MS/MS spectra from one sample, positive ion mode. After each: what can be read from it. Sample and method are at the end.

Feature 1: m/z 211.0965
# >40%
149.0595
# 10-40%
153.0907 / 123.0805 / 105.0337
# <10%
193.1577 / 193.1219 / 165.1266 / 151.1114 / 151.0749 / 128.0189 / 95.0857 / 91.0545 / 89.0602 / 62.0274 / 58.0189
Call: Likely formula C11H14O4 ([M+H]+, ion C11H15O4+). Class: Benzene and substituted derivatives. Elutes at 1463 s. CE 30.
Chance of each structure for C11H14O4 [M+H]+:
- 2-(2-Hydroxyethoxy)ethyl benzoate, O=C(OCCOCCO)c1ccccc1 50%
- other 50%
Peak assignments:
- m/z 91.0545 C7H7+ (C4H8O4 lost)
- m/z 105.0337 C7H5O+ (C4H10O3 lost)
- m/z 123.0805 C8H11O+ (C3H4O3 lost)
- m/z 149.0595 C9H9O2+ (C2H6O2 lost)
- m/z 151.0749 C9H11O2+ (C2H4O2 lost)
- m/z 153.0907 C9H13O2+ (C2H2O2 lost)

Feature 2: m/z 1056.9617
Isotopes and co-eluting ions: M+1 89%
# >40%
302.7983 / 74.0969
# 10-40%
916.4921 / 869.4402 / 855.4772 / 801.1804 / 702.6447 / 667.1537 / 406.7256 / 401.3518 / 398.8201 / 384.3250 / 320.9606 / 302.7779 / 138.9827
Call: Unknown. Elutes at 1467 s. CE 30.

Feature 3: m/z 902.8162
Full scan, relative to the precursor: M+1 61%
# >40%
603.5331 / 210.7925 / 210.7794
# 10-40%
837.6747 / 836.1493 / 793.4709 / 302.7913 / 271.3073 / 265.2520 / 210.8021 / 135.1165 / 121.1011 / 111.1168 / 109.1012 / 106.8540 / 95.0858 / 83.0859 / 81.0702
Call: triacylglycerol; TG 54:3; C57H104O6; [M+NH4]+. Elutes at 1468 s. CE 30.
Peak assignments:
- m/z 81.0702 C6H9+
- m/z 83.0859 C6H11+
- m/z 95.0858 C7H11+
- m/z 109.1012 C8H13+
- m/z 111.1168 C8H15+
- m/z 121.1011 C9H13+
- m/z 135.1165 C10H15+

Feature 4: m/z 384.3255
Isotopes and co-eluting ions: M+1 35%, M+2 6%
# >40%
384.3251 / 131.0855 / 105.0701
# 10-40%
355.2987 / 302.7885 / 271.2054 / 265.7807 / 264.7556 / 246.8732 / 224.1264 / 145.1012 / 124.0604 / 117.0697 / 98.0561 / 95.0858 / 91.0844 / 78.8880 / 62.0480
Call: Ion formula C26H42NO+; adduct and structure open. Elutes at 1470 s. CE 30.
Peak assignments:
- m/z 95.0858 C7H11+
- m/z 105.0701 C8H9+
- m/z 117.0697 C9H9+
- m/z 131.0855 C10H11+
- m/z 145.1012 C11H13+
- m/z 271.2054 C19H27O+ (C7H15N lost)
- m/z 384.3251 precursor

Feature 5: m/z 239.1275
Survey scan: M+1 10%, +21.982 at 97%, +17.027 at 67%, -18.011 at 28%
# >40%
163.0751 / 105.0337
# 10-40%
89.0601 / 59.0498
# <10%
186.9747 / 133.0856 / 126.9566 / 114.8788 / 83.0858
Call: Likely formula C13H18O4 ([M+H]+, ion C13H19O4+). Elutes at 1472 s. CE 30.
Chance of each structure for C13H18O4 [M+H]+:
- 2-[2-(2-methoxyethoxy)ethoxy]-1-phenylethanone, COCCOCCOCC(=O)c1ccccc1 14%
- 1-(2-hydroxypropoxy)propan-2-yl benzoate, CC(O)COCC(C)OC(=O)c1ccccc1 9%
- other 77%
Peak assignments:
- m/z 59.0498 C3H7O+ (C10H12O3 lost)
- m/z 83.0858 C6H11+ (C7H8O4 lost)
- m/z 89.0601 C4H9O2+ (C9H10O2 lost)
- m/z 105.0337 C7H5O+ (C6H14O3 lost)
- m/z 133.0856 C6H13O3+ (C7H6O lost)
- m/z 163.0751 C10H11O2+ (C3H8O2 lost)

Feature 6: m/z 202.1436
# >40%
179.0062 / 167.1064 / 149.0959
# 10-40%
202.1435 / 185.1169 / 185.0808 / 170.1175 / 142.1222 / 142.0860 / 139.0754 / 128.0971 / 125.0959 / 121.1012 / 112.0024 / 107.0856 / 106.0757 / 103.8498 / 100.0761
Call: Ion formula C10H20NO3+; adduct and structure open. Elutes at 1474 s. CE 30.
Peak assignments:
- m/z 107.0856 C8H11+ (C2H9NO3 lost)
- m/z 121.1012 C9H13+ (CH7NO3 lost)
- m/z 125.0959 C8H13O+ (C2H7NO2 lost)
- m/z 139.0754 C8H11O2+ (C2H9NO lost)
- m/z 149.0959 C10H13O+ (2 H2O + NH3 lost)
- m/z 167.1064 C10H15O2+ (H2O + NH3 lost)
- m/z 170.1175 C9H16NO2+ (CH4O lost)
- m/z 185.1169 C10H17O3+ (NH3 lost)
- m/z 202.1435 precursor

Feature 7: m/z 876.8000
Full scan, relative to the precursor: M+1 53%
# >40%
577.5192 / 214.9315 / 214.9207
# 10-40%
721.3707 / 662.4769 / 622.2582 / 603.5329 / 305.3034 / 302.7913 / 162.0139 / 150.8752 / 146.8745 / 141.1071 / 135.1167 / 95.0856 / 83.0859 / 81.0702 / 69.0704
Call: [M+NH4]+ of TG 52:2, C55H102O6 (rule-based lipid annotation). Elutes at 1476 s. CE 30.
Peak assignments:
- m/z 69.0704 C5H9+
- m/z 81.0702 C6H9+
- m/z 83.0859 C6H11+
- m/z 95.0856 C7H11+
- m/z 135.1167 C10H15+
- m/z 577.5192 C37H69O4+

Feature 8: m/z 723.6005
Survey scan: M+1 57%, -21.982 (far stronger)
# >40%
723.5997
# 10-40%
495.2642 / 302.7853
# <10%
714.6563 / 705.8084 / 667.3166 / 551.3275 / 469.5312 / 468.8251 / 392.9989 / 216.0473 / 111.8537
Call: Unknown. Elutes at 1477 s. CE 30.

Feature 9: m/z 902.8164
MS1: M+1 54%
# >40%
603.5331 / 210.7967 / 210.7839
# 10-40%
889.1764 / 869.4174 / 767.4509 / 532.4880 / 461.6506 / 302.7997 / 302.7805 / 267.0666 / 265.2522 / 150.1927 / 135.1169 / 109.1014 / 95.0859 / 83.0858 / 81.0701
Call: triacylglycerol; TG 54:3; C57H104O6; [M+NH4]+. Elutes at 1478 s. CE 30.
Peak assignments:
- m/z 81.0701 C6H9+
- m/z 83.0858 C6H11+
- m/z 95.0859 C7H11+
- m/z 109.1014 C8H13+
- m/z 135.1169 C10H15+

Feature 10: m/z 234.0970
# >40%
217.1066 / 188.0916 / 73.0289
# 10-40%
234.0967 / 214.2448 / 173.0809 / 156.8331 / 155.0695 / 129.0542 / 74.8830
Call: Ion formula C9H16NO6+; adduct and structure open. Elutes at 1480 s. CE 30.
Chance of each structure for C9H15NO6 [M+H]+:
- 2-[bis(2-formyloxyethyl)amino]ethyl formate, O=COCCN(CCOC=O)CCOC=O 11%
- 2-[(1-carboxy-2-methylpropyl)amino]butanedioic acid, CC(C)C(NC(CC(=O)O)C(=O)O)C(=O)O 4%
- 2-[[(1S)-1-carboxyethyl]amino]hexanedioic acid, CC(NC(CCCC(=O)O)C(=O)O)C(=O)O 3%
- other 82%
Peak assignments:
- m/z 73.0289 C3H5O2+ (C6H11NO4 lost)
- m/z 129.0542 C6H9O3+ (C3H7NO3 lost)
- m/z 173.0809 C8H13O4+ (CH3NO2 lost)
- m/z 188.0916 C8H14NO4+ (CH2O2 lost)
- m/z 234.0967 precursor

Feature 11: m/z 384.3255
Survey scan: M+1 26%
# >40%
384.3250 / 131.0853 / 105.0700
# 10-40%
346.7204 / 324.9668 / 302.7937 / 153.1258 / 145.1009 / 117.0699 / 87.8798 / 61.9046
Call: Ion formula C26H42NO+; adduct and structure open. Elutes at 1480 s. CE 30.
Peak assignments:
- m/z 105.0700 C8H9+
- m/z 117.0699 C9H9+
- m/z 131.0853 C10H11+
- m/z 145.1009 C11H13+
- m/z 384.3250 precursor

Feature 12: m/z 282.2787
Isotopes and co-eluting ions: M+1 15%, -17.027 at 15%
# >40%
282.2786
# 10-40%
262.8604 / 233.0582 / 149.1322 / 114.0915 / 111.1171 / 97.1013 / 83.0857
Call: Ion formula C18H36NO+; adduct and structure open. Elutes at 1481 s. CE 30.
Peak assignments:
- m/z 83.0857 C6H11+ (C12H25NO lost)
- m/z 97.1013 C7H13+ (C11H23NO lost)
- m/z 111.1171 C8H15+ (C10H21NO lost)
- m/z 114.0915 C6H12NO+ (C12H24 lost)
- m/z 149.1322 C11H17+ (C7H19NO lost)
- m/z 282.2786 precursor

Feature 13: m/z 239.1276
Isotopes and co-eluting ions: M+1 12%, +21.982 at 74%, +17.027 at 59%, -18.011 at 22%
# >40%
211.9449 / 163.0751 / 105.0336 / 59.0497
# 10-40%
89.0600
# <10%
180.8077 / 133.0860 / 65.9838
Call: Likely formula C13H18O4 ([M+H]+, ion C13H19O4+). Elutes at 1482 s. CE 30.
Chance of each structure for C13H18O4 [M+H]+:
- 2-[2-(2-methoxyethoxy)ethoxy]-1-phenylethanone, COCCOCCOCC(=O)c1ccccc1 14%
- 1-(2-hydroxypropoxy)propan-2-yl benzoate, CC(O)COCC(C)OC(=O)c1ccccc1 9%
- other 77%
Peak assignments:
- m/z 59.0497 C3H7O+ (C10H12O3 lost)
- m/z 89.0600 C4H9O2+ (C9H10O2 lost)
- m/z 105.0336 C7H5O+ (C6H14O3 lost)
- m/z 133.0860 C6H13O3+ (C7H6O lost)
- m/z 163.0751 C10H11O2+ (C3H8O2 lost)

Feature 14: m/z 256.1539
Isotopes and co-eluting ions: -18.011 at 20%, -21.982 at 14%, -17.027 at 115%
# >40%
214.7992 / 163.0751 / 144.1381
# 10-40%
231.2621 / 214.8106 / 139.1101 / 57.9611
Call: Ion formula C13H22NO4+; adduct and structure open. This ion alone may not settle the call. Elutes at 1484 s. CE 30.
Peak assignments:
- m/z 163.0751 C10H11O2+ (C3H11NO2 lost)

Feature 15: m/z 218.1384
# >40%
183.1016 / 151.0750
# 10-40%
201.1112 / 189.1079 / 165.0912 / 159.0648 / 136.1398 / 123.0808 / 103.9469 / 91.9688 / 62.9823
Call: Ion formula C10H20NO4+; adduct and structure open. Elutes at 1485 s. CE 30.
Peak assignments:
- m/z 123.0808 C8H11O+ (C2H9NO3 lost)
- m/z 151.0750 C9H11O2+ (CH9NO2 lost)
- m/z 159.0648 C7H11O4+ (C3H9N lost)
- m/z 165.0912 C10H13O2+ (2 H2O + NH3 lost)
- m/z 183.1016 C10H15O3+ (H2O + NH3 lost)

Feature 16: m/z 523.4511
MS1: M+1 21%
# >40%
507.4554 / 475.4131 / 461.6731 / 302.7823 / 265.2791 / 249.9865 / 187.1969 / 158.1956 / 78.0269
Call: Not annotated. Elutes at 1486 s. CE 30.

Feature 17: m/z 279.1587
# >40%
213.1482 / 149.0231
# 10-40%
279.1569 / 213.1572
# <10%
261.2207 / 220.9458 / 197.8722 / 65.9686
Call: Ion formula C16H23O4+; adduct and structure open. Class: Benzene and substituted derivatives. Elutes at 1486 s. CE 30.
Chance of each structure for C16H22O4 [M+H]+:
- Octyl hydrogen phthalate, CCCCCCCCOC(=O)c1ccccc1C(=O)O 13%
- Diisobutyl phthalate, CC(C)COC(=O)c1ccccc1C(=O)OCC(C)C 4%
- Dibutyl phthalate, CCCCOC(=O)c1ccccc1C(=O)OCCCC 4%
- other 79%
Peak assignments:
- m/z 149.0231 C8H5O3+ (C8H18O lost)
- m/z 213.1482 C12H21O3+ (C4H2O lost)
- m/z 279.1569 precursor

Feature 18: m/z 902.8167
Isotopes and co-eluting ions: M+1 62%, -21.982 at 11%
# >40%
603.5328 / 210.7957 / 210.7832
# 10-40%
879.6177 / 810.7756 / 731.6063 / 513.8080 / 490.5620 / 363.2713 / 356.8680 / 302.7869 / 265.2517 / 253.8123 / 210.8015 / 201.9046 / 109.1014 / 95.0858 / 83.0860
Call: Lipid: TG 54:3 (C57H104O6, [M+NH4]+). Sum composition; the individual chains are not resolved. Elutes at 1489 s. CE 30.
Peak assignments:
- m/z 83.0860 C6H11+
- m/z 95.0858 C7H11+
- m/z 109.1014 C8H13+

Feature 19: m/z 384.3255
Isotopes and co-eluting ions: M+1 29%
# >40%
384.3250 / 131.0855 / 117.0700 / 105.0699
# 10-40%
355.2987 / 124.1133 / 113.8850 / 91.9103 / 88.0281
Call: Ion formula C26H42NO+; adduct and structure open. Elutes at 1491 s. CE 30.
Peak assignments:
- m/z 105.0699 C8H9+
- m/z 117.0700 C9H9+
- m/z 124.1133 C8H14N+
- m/z 131.0855 C10H11+
- m/z 384.3250 precursor

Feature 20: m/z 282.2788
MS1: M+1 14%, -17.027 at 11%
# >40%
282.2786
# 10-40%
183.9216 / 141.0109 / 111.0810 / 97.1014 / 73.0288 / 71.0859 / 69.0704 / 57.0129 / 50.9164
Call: Ion formula C18H36NO+; adduct and structure open. May be an in-source fragment. Elutes at 1492 s. CE 30.
Peak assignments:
- m/z 69.0704 C5H9+
- m/z 71.0859 C5H11+
- m/z 97.1014 C7H13+ (C11H23NO lost)
- m/z 111.0810 C7H11O+ (C11H25N lost)
- m/z 282.2786 precursor

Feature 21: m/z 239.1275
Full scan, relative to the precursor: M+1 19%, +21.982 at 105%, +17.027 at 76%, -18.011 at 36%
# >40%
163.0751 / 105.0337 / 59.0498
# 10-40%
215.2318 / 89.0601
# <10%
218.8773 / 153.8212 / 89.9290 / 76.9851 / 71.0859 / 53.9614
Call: Likely formula C13H18O4 ([M+H]+, ion C13H19O4+). Elutes at 1493 s. CE 30.
Chance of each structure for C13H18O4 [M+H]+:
- 2-[2-(2-methoxyethoxy)ethoxy]-1-phenylethanone, COCCOCCOCC(=O)c1ccccc1 14%
- 1-(2-hydroxypropoxy)propan-2-yl benzoate, CC(O)COCC(C)OC(=O)c1ccccc1 9%
- other 77%
Peak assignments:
- m/z 59.0498 C3H7O+ (C10H12O3 lost)
- m/z 71.0859 C5H11+ (C8H8O4 lost)
- m/z 89.0601 C4H9O2+ (C9H10O2 lost)
- m/z 105.0337 C7H5O+ (C6H14O3 lost)
- m/z 163.0751 C10H11O2+ (C3H8O2 lost)

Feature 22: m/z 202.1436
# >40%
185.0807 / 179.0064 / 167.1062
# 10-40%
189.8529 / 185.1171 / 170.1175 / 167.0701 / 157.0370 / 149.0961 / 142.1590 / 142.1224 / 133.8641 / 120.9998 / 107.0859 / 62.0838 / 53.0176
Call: Ion formula C10H20NO3+; adduct and structure open. Elutes at 1493 s. CE 30.
Peak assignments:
- m/z 107.0859 C8H11+ (C2H9NO3 lost)
- m/z 149.0961 C10H13O+ (2 H2O + NH3 lost)
- m/z 167.1062 C10H15O2+ (H2O + NH3 lost)
- m/z 170.1175 C9H16NO2+ (CH4O lost)
- m/z 185.1171 C10H17O3+ (NH3 lost)

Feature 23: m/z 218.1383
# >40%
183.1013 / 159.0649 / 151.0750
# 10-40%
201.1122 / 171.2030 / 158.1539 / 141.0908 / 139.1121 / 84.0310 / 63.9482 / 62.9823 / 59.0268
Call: Ion formula C10H20NO4+; adduct and structure open. Elutes at 1495 s. CE 30.
Peak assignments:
- m/z 139.1121 C9H15O+ (CH5NO3 lost)
- m/z 141.0908 C8H13O2+ (C2H7NO2 lost)
- m/z 151.0750 C9H11O2+ (CH9NO2 lost)
- m/z 159.0649 C7H11O4+ (C3H9N lost)
- m/z 183.1013 C10H15O3+ (H2O + NH3 lost)
- m/z 201.1122 C10H17O4+ (NH3 lost)

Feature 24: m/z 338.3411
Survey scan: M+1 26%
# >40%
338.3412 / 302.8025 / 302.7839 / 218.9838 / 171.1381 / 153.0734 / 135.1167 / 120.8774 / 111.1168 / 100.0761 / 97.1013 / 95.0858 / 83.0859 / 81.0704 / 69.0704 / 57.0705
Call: Ion formula C22H44NO+; adduct and structure open. Elutes at 1497 s. CE 30.
Peak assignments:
- m/z 57.0705 C4H9+
- m/z 69.0704 C5H9+
- m/z 81.0704 C6H9+
- m/z 83.0859 C6H11+
- m/z 95.0858 C7H11+
- m/z 97.1013 C7H13+
- m/z 100.0761 C5H10NO+
- m/z 111.1168 C8H15+
- m/z 135.1167 C10H15+
- m/z 338.3412 precursor

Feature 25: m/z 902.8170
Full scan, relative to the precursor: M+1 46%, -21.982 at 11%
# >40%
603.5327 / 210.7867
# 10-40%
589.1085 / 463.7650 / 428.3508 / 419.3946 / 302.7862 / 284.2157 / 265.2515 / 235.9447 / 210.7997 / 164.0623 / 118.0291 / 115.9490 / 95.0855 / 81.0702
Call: Level 3: TG 54:3 | C57H104O6 | [M+NH4]+. Elutes at 1499 s. CE 30.
Peak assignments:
- m/z 81.0702 C6H9+
- m/z 95.0855 C7H11+
- m/z 118.0291 C7H4NO+
- m/z 164.0623 C13H8+•

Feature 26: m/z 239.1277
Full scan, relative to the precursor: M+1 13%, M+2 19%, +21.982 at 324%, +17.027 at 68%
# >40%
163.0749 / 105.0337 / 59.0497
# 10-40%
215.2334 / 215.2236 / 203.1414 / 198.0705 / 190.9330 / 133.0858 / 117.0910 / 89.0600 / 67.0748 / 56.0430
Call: Likely formula C13H18O4 ([M+H]+, ion C13H19O4+). Elutes at 1503 s. CE 30.
Chance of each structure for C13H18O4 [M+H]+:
- 2-[2-(2-methoxyethoxy)ethoxy]-1-phenylethanone, COCCOCCOCC(=O)c1ccccc1 14%
- 1-(2-hydroxypropoxy)propan-2-yl benzoate, CC(O)COCC(C)OC(=O)c1ccccc1 9%
- other 77%
Peak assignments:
- m/z 59.0497 C3H7O+ (C10H12O3 lost)
- m/z 89.0600 C4H9O2+ (C9H10O2 lost)
- m/z 105.0337 C7H5O+ (C6H14O3 lost)
- m/z 117.0910 C6H13O2+ (C7H6O2 lost)
- m/z 133.0858 C6H13O3+ (C7H6O lost)
- m/z 163.0749 C10H11O2+ (C3H8O2 lost)

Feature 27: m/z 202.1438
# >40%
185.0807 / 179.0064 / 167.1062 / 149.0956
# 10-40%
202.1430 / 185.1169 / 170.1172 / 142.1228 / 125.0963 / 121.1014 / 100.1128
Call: Ion formula C10H20NO3+; adduct and structure open. Elutes at 1503 s. CE 30.
Peak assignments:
- m/z 121.1014 C9H13+ (CH7NO3 lost)
- m/z 125.0963 C8H13O+ (C2H7NO2 lost)
- m/z 149.0956 C10H13O+ (2 H2O + NH3 lost)
- m/z 167.1062 C10H15O2+ (H2O + NH3 lost)
- m/z 170.1172 C9H16NO2+ (CH4O lost)
- m/z 185.1169 C10H17O3+ (NH3 lost)
- m/z 202.1430 precursor

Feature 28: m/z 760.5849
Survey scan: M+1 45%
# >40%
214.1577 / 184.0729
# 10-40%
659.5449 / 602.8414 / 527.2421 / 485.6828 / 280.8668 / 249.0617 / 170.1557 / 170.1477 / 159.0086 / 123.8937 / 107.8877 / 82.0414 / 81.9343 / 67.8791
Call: PC 34:1, C42H82NO8P, [M+H]+; phosphatidylcholine by its class-specific fragments. Elutes at 1511 s. CE 30.
Peak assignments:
- m/z 184.0729 C5H15NO4P+

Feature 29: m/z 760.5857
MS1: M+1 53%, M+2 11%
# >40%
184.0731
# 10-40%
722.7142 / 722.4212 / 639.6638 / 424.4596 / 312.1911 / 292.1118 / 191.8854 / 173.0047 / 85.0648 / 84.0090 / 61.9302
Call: Level 3: PC 34:1 | C42H82NO8P | [M+H]+. Elutes at 1547 s. CE 30.
Peak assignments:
- m/z 84.0090 C3H2NO2+
- m/z 85.0648 C5H9O+
- m/z 184.0731 C5H15NO4P+

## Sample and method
Mass spectrometer: Thermo Q Exactive HF-X Orbitrap
Method: data-dependent MS2, positive mode
Run type: pooled QC
Sample metadata: material: Hep3B Cells; chromatography: Reversed phase; Thermo Accucore C30 (150 x 2.1mm,2.6um)
Project: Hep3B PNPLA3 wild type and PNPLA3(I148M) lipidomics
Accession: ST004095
